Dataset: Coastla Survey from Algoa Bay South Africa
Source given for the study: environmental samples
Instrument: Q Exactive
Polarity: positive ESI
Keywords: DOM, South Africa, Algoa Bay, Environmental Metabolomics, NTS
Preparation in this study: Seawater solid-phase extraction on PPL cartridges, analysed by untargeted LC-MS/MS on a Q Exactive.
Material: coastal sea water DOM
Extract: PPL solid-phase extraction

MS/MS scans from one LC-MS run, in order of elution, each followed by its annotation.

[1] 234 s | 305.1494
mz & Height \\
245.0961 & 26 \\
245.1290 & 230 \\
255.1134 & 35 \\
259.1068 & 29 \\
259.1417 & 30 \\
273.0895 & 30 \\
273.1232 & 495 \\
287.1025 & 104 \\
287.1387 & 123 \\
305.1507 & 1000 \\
Composition C16H21N2O4+; not identified further.
Assigned peaks: m/z 305.1507 C16H21N2O4+ (precursor) | m/z 287.1387 C16H19N2O3+ (H2O lost) | m/z 273.1232 C15H17N2O3+ (CH4O lost) | m/z 255.1134 C15H15N2O2+ (CH6O2 lost) | m/z 245.1290 C14H17N2O2+ (C2H4O2 lost)

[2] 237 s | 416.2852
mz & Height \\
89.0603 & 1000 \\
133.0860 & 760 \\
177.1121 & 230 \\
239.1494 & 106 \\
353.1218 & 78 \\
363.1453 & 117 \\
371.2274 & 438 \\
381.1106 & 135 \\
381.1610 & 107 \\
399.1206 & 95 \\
Likely formula C18H38O9 ([M+NH4]+, ion C18H42NO9+).
Assigned peaks: m/z 371.2274 C16H35O9+ (C2H7N lost) | m/z 239.1494 C10H23O6+ | m/z 177.1121 C8H17O4+ | m/z 89.0603 C4H9O2+

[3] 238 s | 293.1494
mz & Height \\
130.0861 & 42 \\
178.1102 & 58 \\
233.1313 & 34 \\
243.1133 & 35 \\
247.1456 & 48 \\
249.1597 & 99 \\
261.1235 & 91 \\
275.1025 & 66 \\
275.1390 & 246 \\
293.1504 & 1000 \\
Composition C15H21N2O4+; not identified further.
Assigned peaks: m/z 293.1504 C15H21N2O4+ (precursor) | m/z 275.1390 C15H19N2O3+ (H2O lost) | m/z 261.1235 C14H17N2O3+ (CH4O lost) | m/z 249.1597 C14H21N2O2+ (CO2 lost) | m/z 243.1133 C14H15N2O2+ (CH6O2 lost) | m/z 178.1102 C10H14N2O+• | m/z 130.0861 C6H12NO2+

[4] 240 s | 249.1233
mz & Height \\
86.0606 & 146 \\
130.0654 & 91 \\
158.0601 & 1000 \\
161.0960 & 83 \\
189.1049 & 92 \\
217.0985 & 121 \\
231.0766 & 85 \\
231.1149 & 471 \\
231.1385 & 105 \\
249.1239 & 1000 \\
Composition C13H17N2O3+; not identified further.
Assigned peaks: m/z 249.1239 C13H17N2O3+ (precursor) | m/z 158.0601 C10H8NO+ (C3H9NO2 lost) | m/z 130.0654 C9H8N+ | m/z 86.0606 C4H8NO+

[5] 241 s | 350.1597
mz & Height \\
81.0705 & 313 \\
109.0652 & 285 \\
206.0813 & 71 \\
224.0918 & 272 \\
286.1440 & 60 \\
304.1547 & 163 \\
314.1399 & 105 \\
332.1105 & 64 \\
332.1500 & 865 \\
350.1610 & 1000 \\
Composition C18H24NO6+; not identified further.
Assigned peaks: m/z 350.1610 C18H24NO6+ (precursor) | m/z 332.1500 C18H22NO5+ (H2O lost) | m/z 314.1399 C18H20NO4+ (2 H2O lost) | m/z 304.1547 C17H22NO4+ (CH2O2 lost) | m/z 286.1440 C17H20NO3+ (CH2O2 + H2O lost) | m/z 224.0918 C11H14NO4+ | m/z 206.0813 C11H12NO3+ | m/z 109.0652 C7H9O+ | m/z 81.0705 C6H9+

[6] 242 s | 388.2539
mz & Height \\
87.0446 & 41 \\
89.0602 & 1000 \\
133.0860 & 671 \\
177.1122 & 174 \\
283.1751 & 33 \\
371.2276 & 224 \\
Best structure, with high confidence: Octaethylene glycol, OCCOCCOCCOCCOCCOCCOCCOCCO (C16H34O9, [M+NH4]+).
Possible structures for C16H34O9 [M+NH4]+ (probability): 0.91 Octaethylene glycol, OCCOCCOCCOCCOCCOCCOCCOCCO | 0.09 something else
Assigned peaks: m/z 371.2276 C16H35O9+ (NH3 lost) | m/z 177.1122 C8H17O4+ (piece *CCOCCOCCOCCO) | m/z 89.0602 C4H9O2+ (piece *CCOCCO) | m/z 87.0446 C4H7O2+

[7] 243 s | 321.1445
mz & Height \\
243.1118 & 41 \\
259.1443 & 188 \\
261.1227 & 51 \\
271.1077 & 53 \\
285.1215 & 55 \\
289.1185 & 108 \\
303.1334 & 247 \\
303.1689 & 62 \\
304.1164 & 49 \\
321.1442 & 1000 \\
Composition C16H21N2O5+; not identified further.
Assigned peaks: m/z 321.1442 C16H21N2O5+ (precursor) | m/z 303.1334 C16H19N2O4+ (H2O lost) | m/z 289.1185 C15H17N2O4+ (CH4O lost) | m/z 271.1077 C15H15N2O3+ (CH6O2 lost) | m/z 261.1227 C14H17N2O3+ (C2H4O2 lost) | m/z 259.1443 C15H19N2O2+ (CH2O3 lost)

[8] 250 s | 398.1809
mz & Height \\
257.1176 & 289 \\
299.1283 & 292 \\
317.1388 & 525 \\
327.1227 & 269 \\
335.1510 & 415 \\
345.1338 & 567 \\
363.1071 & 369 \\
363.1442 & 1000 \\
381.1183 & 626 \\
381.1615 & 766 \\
Likely formula C19H24O8 ([M+NH4]+, ion C19H28NO8+).
Assigned peaks: m/z 363.1442 C19H23O7+ (H2O + NH3 lost) | m/z 345.1338 C19H21O6+ (2 H2O + NH3 lost) | m/z 327.1227 C19H19O5+ (H9NO3 lost) | m/z 317.1388 C18H21O5+ (CH7NO3 lost) | m/z 299.1283 C18H19O4+ (CH9NO4 lost) | m/z 257.1176 C16H17O3+

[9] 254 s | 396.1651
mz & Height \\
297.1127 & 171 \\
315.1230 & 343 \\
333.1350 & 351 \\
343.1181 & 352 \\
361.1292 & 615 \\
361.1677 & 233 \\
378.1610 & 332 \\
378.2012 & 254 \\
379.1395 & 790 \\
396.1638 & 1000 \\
Likely formula C19H22O8 ([M+NH4]+, ion C19H26NO8+).
Assigned peaks: m/z 396.1638 C19H26NO8+ (precursor) | m/z 379.1395 C19H23O8+ (NH3 lost) | m/z 361.1292 C19H21O7+ (H2O + NH3 lost) | m/z 343.1181 C19H19O6+ (2 H2O + NH3 lost) | m/z 315.1230 C18H19O5+ (CH7NO3 lost) | m/z 297.1127 C18H17O4+ (CH9NO4 lost)

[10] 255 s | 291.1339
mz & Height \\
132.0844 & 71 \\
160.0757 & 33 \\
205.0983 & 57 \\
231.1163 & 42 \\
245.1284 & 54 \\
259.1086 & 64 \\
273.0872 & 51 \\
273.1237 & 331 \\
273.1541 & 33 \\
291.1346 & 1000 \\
Composition C15H19N2O4+; not identified further.
Assigned peaks: m/z 291.1346 C15H19N2O4+ (precursor) | m/z 273.1237 C15H17N2O3+ (H2O lost) | m/z 259.1086 C14H15N2O3+ (CH4O lost) | m/z 245.1284 C14H17N2O2+ (CH2O2 lost) | m/z 205.0983 C11H13N2O2+ (C4H6O2 lost) | m/z 160.0757 C10H10NO+

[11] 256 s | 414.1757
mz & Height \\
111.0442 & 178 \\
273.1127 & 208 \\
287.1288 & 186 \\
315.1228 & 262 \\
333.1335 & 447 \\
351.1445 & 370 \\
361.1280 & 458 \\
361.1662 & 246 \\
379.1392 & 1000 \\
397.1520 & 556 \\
Likely formula C19H24O9 ([M+NH4]+, ion C19H28NO9+).
Assigned peaks: m/z 379.1392 C19H23O8+ (H2O + NH3 lost) | m/z 361.1280 C19H21O7+ (2 H2O + NH3 lost) | m/z 351.1445 C18H23O7+ (CH5NO2 lost) | m/z 333.1335 C18H21O6+ (CH7NO3 lost) | m/z 315.1228 C18H19O5+ (CH9NO4 lost) | m/z 287.1288 C17H19O4+ | m/z 273.1127 C16H17O4+ | m/z 111.0442 C6H7O2+

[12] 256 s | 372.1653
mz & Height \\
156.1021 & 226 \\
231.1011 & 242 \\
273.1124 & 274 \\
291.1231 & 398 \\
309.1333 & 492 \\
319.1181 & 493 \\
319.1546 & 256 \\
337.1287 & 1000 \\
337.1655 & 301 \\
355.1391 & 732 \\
Composition C17H26NO8+; not identified further.
Assigned peaks: m/z 355.1391 C17H23O8+ (NH3 lost) | m/z 337.1287 C17H21O7+ (H2O + NH3 lost) | m/z 319.1181 C17H19O6+ (2 H2O + NH3 lost) | m/z 309.1333 C16H21O6+ (CH5NO2 lost) | m/z 291.1231 C16H19O5+ (CH7NO3 lost) | m/z 273.1124 C16H17O4+ (CH9NO4 lost) | m/z 231.1011 C14H15O3+ | m/z 156.1021 C8H14NO2+
